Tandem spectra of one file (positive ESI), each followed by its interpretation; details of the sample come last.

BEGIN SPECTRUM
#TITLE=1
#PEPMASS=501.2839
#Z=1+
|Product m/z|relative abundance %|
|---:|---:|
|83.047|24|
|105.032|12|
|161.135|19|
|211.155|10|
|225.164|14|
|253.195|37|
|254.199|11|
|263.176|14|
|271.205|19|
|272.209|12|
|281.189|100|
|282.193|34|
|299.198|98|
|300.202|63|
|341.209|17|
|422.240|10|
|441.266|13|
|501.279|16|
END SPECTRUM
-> The ion is C29H41O7+. (p = 0.96). Eluted at 5.4 min.
Peak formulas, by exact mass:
  m/z 83.047 C5H7O+
  m/z 105.032 C7H5O+
  m/z 225.164 C17H21+
  m/z 253.195 C19H25+
  m/z 263.176 C20H23+
  m/z 271.205 C19H27O+
  m/z 281.189 C20H25O+
  m/z 299.198 C20H27O2+
  m/z 341.209 C22H29O3+
  m/z 441.266 C27H37O5+ (C2H4O2 lost)
  m/z 501.279 C29H41O7+ (precursor)

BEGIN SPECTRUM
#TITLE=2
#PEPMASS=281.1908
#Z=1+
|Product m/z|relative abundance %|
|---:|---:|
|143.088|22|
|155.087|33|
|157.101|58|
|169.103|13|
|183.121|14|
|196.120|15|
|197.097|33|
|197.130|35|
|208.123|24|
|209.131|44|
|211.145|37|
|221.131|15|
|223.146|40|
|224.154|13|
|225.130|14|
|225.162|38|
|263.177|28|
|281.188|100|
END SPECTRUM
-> The ion is C20H25O+. (p = 0.99). Eluted at 9.0 min.
Peak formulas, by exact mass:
  m/z 155.087 C12H11+
  m/z 157.101 C12H13+
  m/z 169.103 C13H13+
  m/z 197.097 C14H13O+ (C6H12 lost)
  m/z 197.130 C15H17+ (C5H8O lost)
  m/z 209.131 C16H17+ (C4H8O lost)
  m/z 221.131 C17H17+ (C3H8O lost)
  m/z 223.146 C17H19+ (C3H6O lost)
  m/z 225.162 C17H21+ (C3H4O lost)
  m/z 263.177 C20H23+ (H2O lost)
  m/z 281.188 C20H25O+ (precursor)

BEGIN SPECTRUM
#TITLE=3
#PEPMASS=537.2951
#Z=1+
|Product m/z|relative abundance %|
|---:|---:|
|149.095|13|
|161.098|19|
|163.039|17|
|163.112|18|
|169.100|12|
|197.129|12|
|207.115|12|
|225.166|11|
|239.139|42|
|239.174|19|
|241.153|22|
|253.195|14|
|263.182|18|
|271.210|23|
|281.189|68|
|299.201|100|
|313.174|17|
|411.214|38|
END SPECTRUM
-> The ion is C31H41N2O6+. This ion alone may not settle the call. (p = 0.97). Eluted at 6.5 min.
Peak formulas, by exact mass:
  m/z 149.095 C10H13O+
  m/z 163.039 C9H7O3+
  m/z 163.112 C11H15O+
  m/z 169.100 C13H13+
  m/z 197.129 C10H17N2O2+
  m/z 207.115 C16H15+
  m/z 225.166 C17H21+
  m/z 239.139 C12H19N2O3+
  m/z 239.174 C13H23N2O2+
  m/z 241.153 C12H21N2O3+
  m/z 253.195 C19H25+
  m/z 263.182 C20H23+
  m/z 281.189 C20H25O+
  m/z 299.201 C20H27O2+
  m/z 313.174 C15H25N2O5+
  m/z 411.214 C25H31O5+

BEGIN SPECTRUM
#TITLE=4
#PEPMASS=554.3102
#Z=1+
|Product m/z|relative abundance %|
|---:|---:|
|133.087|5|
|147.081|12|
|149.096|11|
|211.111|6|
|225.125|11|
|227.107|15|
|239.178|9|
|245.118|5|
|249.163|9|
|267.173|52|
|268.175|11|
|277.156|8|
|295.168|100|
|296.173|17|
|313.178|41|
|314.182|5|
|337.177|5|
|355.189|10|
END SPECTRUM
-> C32H44NO7+; most likely C32H40O7 as [M+NH4]+. No structure assigned. (p = 0.96). Eluted at 5.4 min.
Peak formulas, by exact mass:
  m/z 147.081 C10H11O+
  m/z 149.096 C10H13O+
  m/z 211.111 C15H15O+
  m/z 225.125 C16H17O+
  m/z 227.107 C15H15O2+
  m/z 239.178 C18H23+
  m/z 245.118 C15H17O3+
  m/z 249.163 C19H21+
  m/z 267.173 C19H23O+
  m/z 277.156 C20H21O+
  m/z 295.168 C20H23O2+
  m/z 313.178 C20H25O3+
  m/z 337.177 C22H25O3+
  m/z 355.189 C22H27O4+
Possible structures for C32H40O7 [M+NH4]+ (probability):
  CC(=O)OC12C(OC(=O)CCCc3ccccc3)C(C)C3(O)C4C=C(C)C(=O)C4C(O)C(C)=CC3C1C2(C)C (in silico) (0.12)
  not listed (0.88)

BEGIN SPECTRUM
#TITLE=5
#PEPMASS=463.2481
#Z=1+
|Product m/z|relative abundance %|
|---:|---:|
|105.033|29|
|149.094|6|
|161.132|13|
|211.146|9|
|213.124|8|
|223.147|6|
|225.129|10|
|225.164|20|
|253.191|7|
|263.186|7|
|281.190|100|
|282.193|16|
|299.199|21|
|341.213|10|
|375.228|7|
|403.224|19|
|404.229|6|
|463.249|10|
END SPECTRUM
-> The ion is C29H35O5+. (p = 0.94). Eluted at 5.6 min.
Peak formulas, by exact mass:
  m/z 105.033 C7H5O+
  m/z 161.132 C12H17+
  m/z 211.146 C16H19+
  m/z 223.147 C17H19+
  m/z 225.129 C16H17O+
  m/z 225.164 C17H21+
  m/z 263.186 C13H27O5+
  m/z 281.190 C20H25O+
  m/z 299.199 C20H27O2+
  m/z 341.213 C22H29O3+
  m/z 375.228 C26H31O2+ (C3H4O3 lost)
  m/z 403.224 C27H31O3+ (C2H4O2 lost)
  m/z 463.249 C29H35O5+ (precursor)

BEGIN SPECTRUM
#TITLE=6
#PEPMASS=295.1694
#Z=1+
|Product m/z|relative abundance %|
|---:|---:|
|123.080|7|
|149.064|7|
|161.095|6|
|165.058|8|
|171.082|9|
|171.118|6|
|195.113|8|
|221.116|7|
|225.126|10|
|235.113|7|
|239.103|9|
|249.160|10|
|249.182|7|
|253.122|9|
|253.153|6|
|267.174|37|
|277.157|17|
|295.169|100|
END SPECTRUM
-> The ion is C20H23O2+. (p = 0.92). Eluted at 7.4 min.
Peak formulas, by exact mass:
  m/z 123.080 C8H11O+
  m/z 161.095 C11H13O+
  m/z 171.082 C12H11O+
  m/z 171.118 C13H15+
  m/z 225.126 C16H17O+ (C4H6O lost)
  m/z 235.113 C17H15O+ (C3H8O lost)
  m/z 253.122 C17H17O2+ (C3H6 lost)
  m/z 267.174 C19H23O+ (CO lost)
  m/z 277.157 C20H21O+ (H2O lost)
  m/z 295.169 C20H23O2+ (precursor)

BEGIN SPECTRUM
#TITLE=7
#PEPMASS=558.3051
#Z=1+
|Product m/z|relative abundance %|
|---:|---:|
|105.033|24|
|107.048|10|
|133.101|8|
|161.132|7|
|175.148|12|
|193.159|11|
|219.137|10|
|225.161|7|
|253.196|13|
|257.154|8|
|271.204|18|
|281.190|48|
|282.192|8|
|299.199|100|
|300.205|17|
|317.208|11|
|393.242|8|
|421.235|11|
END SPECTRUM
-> C31H44NO8+; most likely C31H40O8 as [M+NH4]+. No structure assigned. (p = 0.91). Eluted at 6.0 min.
Peak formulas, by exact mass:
  m/z 105.033 C7H5O+
  m/z 107.048 C7H7O+
  m/z 133.101 C10H13+
  m/z 161.132 C12H17+
  m/z 175.148 C13H19+
  m/z 193.159 C13H21O+
  m/z 219.137 C14H19O2+
  m/z 225.161 C17H21+
  m/z 253.196 C19H25+
  m/z 257.154 C17H21O2+
  m/z 271.204 C19H27O+
  m/z 281.190 C20H25O+
  m/z 299.199 C20H27O2+
  m/z 317.208 C20H29O3+
  m/z 393.242 C26H33O3+
  m/z 421.235 C27H33O4+

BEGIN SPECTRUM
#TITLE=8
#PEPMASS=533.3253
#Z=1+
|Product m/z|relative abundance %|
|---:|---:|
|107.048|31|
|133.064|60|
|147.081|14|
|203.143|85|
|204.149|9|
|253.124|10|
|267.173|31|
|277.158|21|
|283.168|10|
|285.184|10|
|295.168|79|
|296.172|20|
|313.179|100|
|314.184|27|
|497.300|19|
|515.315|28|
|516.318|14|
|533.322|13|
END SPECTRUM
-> The ion is C34H45O5+. (p = 0.91). Eluted at 9.8 min.
Peak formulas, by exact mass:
  m/z 107.048 C7H7O+
  m/z 133.064 C9H9O+
  m/z 147.081 C10H11O+
  m/z 203.143 C14H19O+
  m/z 253.124 C17H17O2+
  m/z 267.173 C19H23O+
  m/z 277.158 C20H21O+
  m/z 283.168 C19H23O2+
  m/z 285.184 C19H25O2+
  m/z 295.168 C20H23O2+
  m/z 313.179 C20H25O3+
  m/z 497.300 C34H41O3+ (2 H2O lost)
  m/z 515.315 C34H43O4+ (H2O lost)
  m/z 533.322 C34H45O5+ (precursor)

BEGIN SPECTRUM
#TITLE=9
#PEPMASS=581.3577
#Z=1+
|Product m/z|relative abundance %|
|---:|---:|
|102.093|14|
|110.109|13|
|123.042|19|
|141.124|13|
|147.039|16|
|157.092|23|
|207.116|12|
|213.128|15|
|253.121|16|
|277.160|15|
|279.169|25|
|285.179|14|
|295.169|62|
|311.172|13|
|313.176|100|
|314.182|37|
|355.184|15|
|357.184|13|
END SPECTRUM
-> The ion is C34H49N2O6+. This ion alone may not settle the call. (p = 0.96). Eluted at 8.8 min.
Peak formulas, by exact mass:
  m/z 123.042 C7H7O2+
  m/z 147.039 C4H7N2O4+
  m/z 207.116 C16H15+
  m/z 213.128 C15H17O+
  m/z 277.160 C20H21O+
  m/z 279.169 C15H23N2O3+
  m/z 285.179 C14H25N2O4+
  m/z 295.169 C20H23O2+
  m/z 355.184 C17H27N2O6+

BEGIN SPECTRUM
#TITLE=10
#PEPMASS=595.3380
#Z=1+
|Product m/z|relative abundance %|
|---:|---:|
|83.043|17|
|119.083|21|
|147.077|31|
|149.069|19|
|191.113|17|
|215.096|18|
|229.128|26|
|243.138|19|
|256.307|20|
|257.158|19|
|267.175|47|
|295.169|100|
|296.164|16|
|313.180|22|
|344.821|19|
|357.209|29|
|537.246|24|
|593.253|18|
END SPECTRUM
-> The ion is C34H47N2O7+. This ion alone may not settle the call. (p = 0.95). Eluted at 5.3 min.
Peak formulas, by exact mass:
  m/z 119.083 C9H11+
  m/z 147.077 C5H11N2O3+
  m/z 149.069 C8H9N2O+
  m/z 243.138 C16H19O2+
  m/z 267.175 C19H23O+
  m/z 295.169 C20H23O2+
  m/z 296.164 C19H22NO2+
  m/z 313.180 C20H25O3+

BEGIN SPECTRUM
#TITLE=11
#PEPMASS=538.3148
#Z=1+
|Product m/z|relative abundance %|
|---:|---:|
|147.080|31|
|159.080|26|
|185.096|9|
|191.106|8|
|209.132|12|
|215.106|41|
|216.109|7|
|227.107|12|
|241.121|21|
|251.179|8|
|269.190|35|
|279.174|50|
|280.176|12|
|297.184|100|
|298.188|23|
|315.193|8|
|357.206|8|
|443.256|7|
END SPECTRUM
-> C32H44NO6+; most likely C32H40O6 as [M+NH4]+. No structure assigned. Class: Prenol lipids. (p = 0.98). Eluted at 9.9 min.
Peak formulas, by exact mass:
  m/z 147.080 C10H11O+
  m/z 159.080 C11H11O+
  m/z 185.096 C13H13O+
  m/z 191.106 C12H15O2+
  m/z 209.132 C16H17+
  m/z 215.106 C14H15O2+
  m/z 227.107 C15H15O2+
  m/z 241.121 C16H17O2+
  m/z 251.179 C19H23+
  m/z 269.190 C19H25O+
  m/z 279.174 C20H23O+
  m/z 297.184 C20H25O2+
  m/z 315.193 C20H27O3+
  m/z 357.206 C22H29O4+
  m/z 443.256 C30H35O3+ (C2H9NO3 lost)

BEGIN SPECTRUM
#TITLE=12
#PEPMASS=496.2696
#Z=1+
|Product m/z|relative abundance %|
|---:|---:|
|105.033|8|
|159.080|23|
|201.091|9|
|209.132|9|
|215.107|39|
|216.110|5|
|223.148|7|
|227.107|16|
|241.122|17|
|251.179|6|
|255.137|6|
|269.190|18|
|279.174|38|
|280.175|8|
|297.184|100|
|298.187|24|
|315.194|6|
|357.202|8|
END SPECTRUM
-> C29H38NO6+; most likely C29H34O6 as [M+NH4]+. No structure assigned. (p = 0.98). Eluted at 6.7 min.
Peak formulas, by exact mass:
  m/z 105.033 C7H5O+
  m/z 159.080 C11H11O+
  m/z 201.091 C13H13O2+
  m/z 209.132 C16H17+
  m/z 215.107 C14H15O2+
  m/z 223.148 C17H19+
  m/z 227.107 C15H15O2+
  m/z 241.122 C16H17O2+
  m/z 251.179 C19H23+
  m/z 255.137 C17H19O2+
  m/z 269.190 C19H25O+
  m/z 279.174 C20H23O+
  m/z 297.184 C20H25O2+
  m/z 315.194 C20H27O3+
  m/z 357.202 C22H29O4+

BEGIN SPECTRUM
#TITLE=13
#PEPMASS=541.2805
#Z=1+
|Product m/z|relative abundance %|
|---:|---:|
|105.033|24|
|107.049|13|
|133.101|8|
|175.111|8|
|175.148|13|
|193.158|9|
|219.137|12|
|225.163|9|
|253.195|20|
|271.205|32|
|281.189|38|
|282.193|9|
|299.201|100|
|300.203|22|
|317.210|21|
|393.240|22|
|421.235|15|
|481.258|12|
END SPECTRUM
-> C31H41O8+; most likely C31H40O8 as [M+H]+. No structure assigned. (p = 0.96). Eluted at 5.5 min.
Peak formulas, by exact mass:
  m/z 105.033 C7H5O+
  m/z 107.049 C7H7O+
  m/z 133.101 C10H13+
  m/z 175.111 C12H15O+
  m/z 175.148 C13H19+
  m/z 193.158 C13H21O+
  m/z 219.137 C14H19O2+
  m/z 225.163 C17H21+
  m/z 253.195 C19H25+
  m/z 271.205 C19H27O+
  m/z 281.189 C20H25O+
  m/z 299.201 C20H27O2+
  m/z 317.210 C20H29O3+
  m/z 393.240 C26H33O3+
  m/z 421.235 C27H33O4+
  m/z 481.258 C29H37O6+ (C2H4O2 lost)

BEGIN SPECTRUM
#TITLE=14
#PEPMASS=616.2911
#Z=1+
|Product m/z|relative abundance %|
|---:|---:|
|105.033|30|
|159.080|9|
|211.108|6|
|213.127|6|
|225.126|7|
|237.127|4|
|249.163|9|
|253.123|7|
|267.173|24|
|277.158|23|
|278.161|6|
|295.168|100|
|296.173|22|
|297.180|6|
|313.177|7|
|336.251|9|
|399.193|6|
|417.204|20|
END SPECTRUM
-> C36H42NO8+; most likely C36H38O8 as [M+NH4]+. No structure assigned. (p = 0.98). Eluted at 7.7 min.
Peak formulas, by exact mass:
  m/z 105.033 C7H5O+
  m/z 159.080 C11H11O+
  m/z 213.127 C15H17O+
  m/z 225.126 C16H17O+
  m/z 237.127 C17H17O+
  m/z 249.163 C19H21+
  m/z 253.123 C17H17O2+
  m/z 267.173 C19H23O+
  m/z 277.158 C20H21O+
  m/z 295.168 C20H23O2+
  m/z 313.177 C20H25O3+
  m/z 336.251 C20H34NO3+
  m/z 399.193 C27H27O3+
  m/z 417.204 C27H29O4+

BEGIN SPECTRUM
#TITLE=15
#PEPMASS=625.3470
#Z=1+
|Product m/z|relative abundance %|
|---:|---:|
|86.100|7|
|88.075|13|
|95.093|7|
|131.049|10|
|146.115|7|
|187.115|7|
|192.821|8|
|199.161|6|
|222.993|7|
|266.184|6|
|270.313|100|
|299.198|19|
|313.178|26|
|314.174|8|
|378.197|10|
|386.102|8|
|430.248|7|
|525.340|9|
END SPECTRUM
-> The ion is C35H49N2O8+. This ion alone may not settle the call. (p = 0.95). Eluted at 6.5 min.
Peak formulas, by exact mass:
  m/z 88.075 C4H10NO+
  m/z 131.049 C9H7O+
  m/z 270.313 C18H40N+
  m/z 314.174 C19H24NO3+

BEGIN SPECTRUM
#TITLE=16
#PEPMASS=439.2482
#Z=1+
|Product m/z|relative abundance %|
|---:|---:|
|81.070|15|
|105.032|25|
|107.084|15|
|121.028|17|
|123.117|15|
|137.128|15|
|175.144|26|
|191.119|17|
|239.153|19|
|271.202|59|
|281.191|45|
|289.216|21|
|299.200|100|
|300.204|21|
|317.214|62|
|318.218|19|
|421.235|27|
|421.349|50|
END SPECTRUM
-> The ion is C27H35O5+. (p = 0.97). Eluted at 5.9 min.
Peak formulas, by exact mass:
  m/z 81.070 C6H9+
  m/z 105.032 C7H5O+
  m/z 107.084 C8H11+
  m/z 121.028 C7H5O2+
  m/z 123.117 C9H15+
  m/z 271.202 C19H27O+
  m/z 281.191 C20H25O+
  m/z 289.216 C19H29O2+
  m/z 299.200 C20H27O2+
  m/z 421.235 C27H33O4+ (H2O lost)

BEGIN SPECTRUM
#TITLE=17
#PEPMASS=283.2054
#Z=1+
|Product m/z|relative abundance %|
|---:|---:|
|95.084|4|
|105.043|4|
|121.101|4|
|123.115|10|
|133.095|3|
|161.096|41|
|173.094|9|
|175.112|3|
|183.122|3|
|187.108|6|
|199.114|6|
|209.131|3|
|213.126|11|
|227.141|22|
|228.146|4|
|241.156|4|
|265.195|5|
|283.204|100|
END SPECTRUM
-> The ion is C20H27O+. (p = 0.93). Eluted at 7.2 min.
Peak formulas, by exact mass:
  m/z 95.084 C7H11+
  m/z 121.101 C9H13+
  m/z 123.115 C9H15+
  m/z 161.096 C11H13O+
  m/z 173.094 C12H13O+
  m/z 175.112 C12H15O+
  m/z 199.114 C14H15O+ (C6H12 lost)
  m/z 209.131 C16H17+ (C4H10O lost)
  m/z 213.126 C15H17O+ (C5H10 lost)
  m/z 227.141 C16H19O+ (C4H8 lost)
  m/z 241.156 C17H21O+ (C3H6 lost)
  m/z 265.195 C20H25+ (H2O lost)
  m/z 283.204 C20H27O+ (precursor)

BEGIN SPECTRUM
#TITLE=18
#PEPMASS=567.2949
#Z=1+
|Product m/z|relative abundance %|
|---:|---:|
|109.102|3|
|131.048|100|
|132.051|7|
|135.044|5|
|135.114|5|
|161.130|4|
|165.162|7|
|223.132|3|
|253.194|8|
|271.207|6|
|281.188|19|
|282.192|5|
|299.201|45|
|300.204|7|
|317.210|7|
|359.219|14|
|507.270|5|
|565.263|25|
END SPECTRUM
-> C33H43O8+; most likely C33H42O8 as [M+H]+. No structure assigned. (p = 0.94). Eluted at 5.5 min.
Peak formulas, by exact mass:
  m/z 131.048 C9H7O+
  m/z 135.044 C8H7O2+
  m/z 165.162 C12H21+
  m/z 253.194 C19H25+
  m/z 271.207 C19H27O+
  m/z 281.188 C20H25O+
  m/z 299.201 C20H27O2+
  m/z 317.210 C20H29O3+
  m/z 359.219 C22H31O4+
  m/z 507.270 C31H39O6+ (C2H4O2 lost)

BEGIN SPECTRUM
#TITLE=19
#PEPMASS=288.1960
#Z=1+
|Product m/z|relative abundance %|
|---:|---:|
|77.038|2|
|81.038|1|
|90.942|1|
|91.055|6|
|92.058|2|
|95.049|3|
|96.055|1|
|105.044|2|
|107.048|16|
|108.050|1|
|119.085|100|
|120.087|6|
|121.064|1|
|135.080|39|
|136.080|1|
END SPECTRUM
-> C18H26NO2+; most likely C18H22O2 as [M+NH4]+. No structure assigned. (p = 0.98). Eluted at 6.6 min.
Peak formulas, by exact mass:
  m/z 91.055 C7H7+
  m/z 107.048 C7H7O+
  m/z 119.085 C9H11+
  m/z 135.080 C9H11O+
Possible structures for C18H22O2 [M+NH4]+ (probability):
  Dicumyl peroxide, CC(C)(OOC(C)(C)c1ccccc1)c1ccccc1 (0.10)
  not listed (0.90)

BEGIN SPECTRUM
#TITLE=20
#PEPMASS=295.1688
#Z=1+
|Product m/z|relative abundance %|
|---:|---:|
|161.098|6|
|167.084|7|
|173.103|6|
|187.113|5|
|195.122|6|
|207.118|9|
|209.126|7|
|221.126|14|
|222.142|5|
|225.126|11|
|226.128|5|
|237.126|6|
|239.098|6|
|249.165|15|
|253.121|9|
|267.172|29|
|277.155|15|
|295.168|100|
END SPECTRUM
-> Best ion formula, uncertain: C20H23O2+. (p = 0.89). Eluted at 7.9 min.
Peak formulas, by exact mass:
  m/z 167.084 C13H11+
  m/z 187.113 C13H15O+
  m/z 207.118 C16H15+ (C4H8O2 lost)
  m/z 225.126 C16H17O+ (C4H6O lost)
  m/z 237.126 C17H17O+ (C3H6O lost)
  m/z 249.165 C19H21+ (CH2O2 lost)
  m/z 253.121 C17H17O2+ (C3H6 lost)
  m/z 267.172 C19H23O+ (CO lost)
  m/z 277.155 C20H21O+ (H2O lost)
  m/z 295.168 C20H23O2+ (precursor)

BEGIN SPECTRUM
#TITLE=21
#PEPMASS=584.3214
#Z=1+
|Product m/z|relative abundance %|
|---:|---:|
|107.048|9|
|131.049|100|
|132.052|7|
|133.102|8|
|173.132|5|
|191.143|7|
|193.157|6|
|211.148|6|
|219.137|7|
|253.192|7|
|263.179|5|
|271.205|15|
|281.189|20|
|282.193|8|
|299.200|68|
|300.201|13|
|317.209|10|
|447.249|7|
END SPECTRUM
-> C33H46NO8+; most likely C33H42O8 as [M+NH4]+. No structure assigned. (p = 0.99). Eluted at 6.4 min.
Peak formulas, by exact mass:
  m/z 107.048 C7H7O+
  m/z 131.049 C9H7O+
  m/z 133.102 C10H13+
  m/z 173.132 C13H17+
  m/z 191.143 C13H19O+
  m/z 193.157 C13H21O+
  m/z 211.148 C16H19+
  m/z 219.137 C14H19O2+
  m/z 253.192 C19H25+
  m/z 263.179 C20H23+
  m/z 271.205 C19H27O+
  m/z 281.189 C20H25O+
  m/z 299.200 C20H27O2+
  m/z 317.209 C20H29O3+
  m/z 447.249 C29H35O4+

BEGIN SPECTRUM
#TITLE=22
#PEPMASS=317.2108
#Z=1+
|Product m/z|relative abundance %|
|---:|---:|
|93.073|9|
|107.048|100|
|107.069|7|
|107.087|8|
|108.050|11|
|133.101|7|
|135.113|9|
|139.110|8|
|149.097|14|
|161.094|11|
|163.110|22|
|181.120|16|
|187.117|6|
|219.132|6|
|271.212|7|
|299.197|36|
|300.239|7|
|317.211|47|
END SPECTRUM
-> Best ion formula, uncertain: C20H29O3+. (p = 0.84). Eluted at 5.8 min.
Peak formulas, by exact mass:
  m/z 107.048 C7H7O+
  m/z 107.069 C4H11O3+
  m/z 133.101 C10H13+
  m/z 139.110 C9H15O+
  m/z 149.097 C10H13O+
  m/z 161.094 C11H13O+
  m/z 163.110 C11H15O+
  m/z 181.120 C11H17O2+
  m/z 299.197 C20H27O2+ (H2O lost)
  m/z 317.211 C20H29O3+ (precursor)

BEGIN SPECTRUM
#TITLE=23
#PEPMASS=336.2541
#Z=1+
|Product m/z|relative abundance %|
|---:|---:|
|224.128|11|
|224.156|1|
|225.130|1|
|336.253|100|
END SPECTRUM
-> The ion is C20H34NO3+. (p = 1.00). Eluted at 7.7 min.
Peak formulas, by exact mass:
  m/z 224.128 C12H18NO3+
  m/z 336.253 C20H34NO3+ (precursor)

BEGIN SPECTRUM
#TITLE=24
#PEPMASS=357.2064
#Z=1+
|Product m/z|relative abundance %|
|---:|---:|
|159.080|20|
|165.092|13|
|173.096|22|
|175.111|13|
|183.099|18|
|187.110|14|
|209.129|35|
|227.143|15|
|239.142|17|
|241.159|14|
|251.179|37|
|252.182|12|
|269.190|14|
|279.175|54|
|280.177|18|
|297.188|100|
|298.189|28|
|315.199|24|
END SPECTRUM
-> The ion is C22H29O4+. (p = 0.96). Eluted at 6.6 min.
Peak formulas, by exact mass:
  m/z 159.080 C11H11O+
  m/z 165.092 C10H13O2+
  m/z 173.096 C12H13O+
  m/z 175.111 C12H15O+
  m/z 183.099 C10H15O3+
  m/z 187.110 C13H15O+
  m/z 227.143 C16H19O+
  m/z 239.142 C17H19O+
  m/z 241.159 C17H21O+
  m/z 251.179 C19H23+
  m/z 269.190 C19H25O+ (C3H4O3 lost)
  m/z 279.175 C20H23O+ (C2H6O3 lost)
  m/z 297.188 C20H25O2+ (C2H4O2 lost)

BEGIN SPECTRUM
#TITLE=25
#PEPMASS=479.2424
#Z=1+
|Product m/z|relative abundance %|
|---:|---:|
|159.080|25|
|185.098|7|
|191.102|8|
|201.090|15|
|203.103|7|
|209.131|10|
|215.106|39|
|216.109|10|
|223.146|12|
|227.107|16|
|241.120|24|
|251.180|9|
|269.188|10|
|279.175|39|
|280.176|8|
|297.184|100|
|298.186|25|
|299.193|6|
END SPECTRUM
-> The ion is C29H35O6+. (p = 1.00). Eluted at 6.5 min.
Peak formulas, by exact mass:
  m/z 159.080 C11H11O+
  m/z 185.098 C13H13O+
  m/z 201.090 C13H13O2+
  m/z 209.131 C16H17+
  m/z 215.106 C14H15O2+
  m/z 223.146 C17H19+
  m/z 227.107 C15H15O2+
  m/z 241.120 C16H17O2+
  m/z 251.180 C19H23+
  m/z 269.188 C19H25O+
  m/z 279.175 C20H23O+
  m/z 297.184 C20H25O2+

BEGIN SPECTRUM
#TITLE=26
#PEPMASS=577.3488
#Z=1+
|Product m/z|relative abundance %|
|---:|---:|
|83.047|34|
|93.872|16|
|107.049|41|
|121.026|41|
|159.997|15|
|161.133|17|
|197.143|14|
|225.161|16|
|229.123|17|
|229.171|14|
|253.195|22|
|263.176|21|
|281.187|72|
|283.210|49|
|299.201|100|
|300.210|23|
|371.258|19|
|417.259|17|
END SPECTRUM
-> The ion is C31H49N2O8+. This ion alone may not settle the call. (p = 0.95). Eluted at 5.5 min.
Peak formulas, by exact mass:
  m/z 107.049 C7H7O+
  m/z 161.133 C12H17+
  m/z 229.123 C15H17O2+
  m/z 229.171 C15H21N2+
  m/z 253.195 C19H25+
  m/z 299.201 C20H27O2+

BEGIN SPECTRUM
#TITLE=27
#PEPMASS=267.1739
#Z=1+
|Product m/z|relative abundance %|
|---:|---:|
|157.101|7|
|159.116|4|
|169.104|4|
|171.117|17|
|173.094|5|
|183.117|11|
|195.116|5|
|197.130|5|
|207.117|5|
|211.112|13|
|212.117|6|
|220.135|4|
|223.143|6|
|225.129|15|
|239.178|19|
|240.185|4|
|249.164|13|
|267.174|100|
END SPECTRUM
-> Best ion formula, uncertain: C19H23O+. (p = 0.87). Eluted at 8.1 min.
Peak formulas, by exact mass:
  m/z 157.101 C12H13+
  m/z 159.116 C12H15+
  m/z 171.117 C13H15+ (C6H8O lost)
  m/z 173.094 C12H13O+ (C7H10 lost)
  m/z 183.117 C14H15+ (C5H8O lost)
  m/z 195.116 C15H15+ (C4H8O lost)
  m/z 197.130 C15H17+ (C4H6O lost)
  m/z 207.117 C16H15+ (C3H8O lost)
  m/z 211.112 C15H15O+ (C4H8 lost)
  m/z 225.129 C16H17O+ (C3H6 lost)
  m/z 239.178 C18H23+ (CO lost)
  m/z 249.164 C19H21+ (H2O lost)
  m/z 267.174 C19H23O+ (precursor)

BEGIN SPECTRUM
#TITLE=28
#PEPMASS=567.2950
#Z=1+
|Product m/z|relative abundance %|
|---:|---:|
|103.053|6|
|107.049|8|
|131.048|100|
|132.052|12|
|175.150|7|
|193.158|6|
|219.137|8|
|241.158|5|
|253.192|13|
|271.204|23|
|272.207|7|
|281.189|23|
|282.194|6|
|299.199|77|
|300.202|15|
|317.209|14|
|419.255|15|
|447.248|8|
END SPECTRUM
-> C33H43O8+; most likely C33H42O8 as [M+H]+. No structure assigned. (p = 0.97). Eluted at 6.5 min.
Peak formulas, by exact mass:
  m/z 103.053 C8H7+
  m/z 107.049 C7H7O+
  m/z 131.048 C9H7O+
  m/z 175.150 C13H19+
  m/z 193.158 C13H21O+
  m/z 219.137 C14H19O2+
  m/z 241.158 C17H21O+
  m/z 253.192 C19H25+
  m/z 271.204 C19H27O+
  m/z 281.189 C20H25O+
  m/z 299.199 C20H27O2+
  m/z 317.209 C20H29O3+
  m/z 419.255 C28H35O3+
  m/z 447.248 C29H35O4+

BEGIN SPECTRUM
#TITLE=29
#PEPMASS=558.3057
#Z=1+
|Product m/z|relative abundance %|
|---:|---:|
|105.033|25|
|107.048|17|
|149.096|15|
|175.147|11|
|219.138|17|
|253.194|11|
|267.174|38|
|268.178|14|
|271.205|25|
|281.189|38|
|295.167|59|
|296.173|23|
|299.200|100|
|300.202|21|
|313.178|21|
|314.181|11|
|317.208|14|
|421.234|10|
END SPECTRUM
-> The ion is C29H45NNaO8+. This ion alone may not settle the call. (p = 0.96). Eluted at 5.4 min.
Peak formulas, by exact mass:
  m/z 105.033 C7H5O+
  m/z 149.096 C10H13O+
  m/z 219.138 C14H19O2+
  m/z 314.181 C12H28NO8+

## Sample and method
Sample origin: Euphorbia weberbaueri
MS platform: Maxis II q-TOF
Preparation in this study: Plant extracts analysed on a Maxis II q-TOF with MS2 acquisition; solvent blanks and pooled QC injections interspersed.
Data set: Various plant parts
Accession: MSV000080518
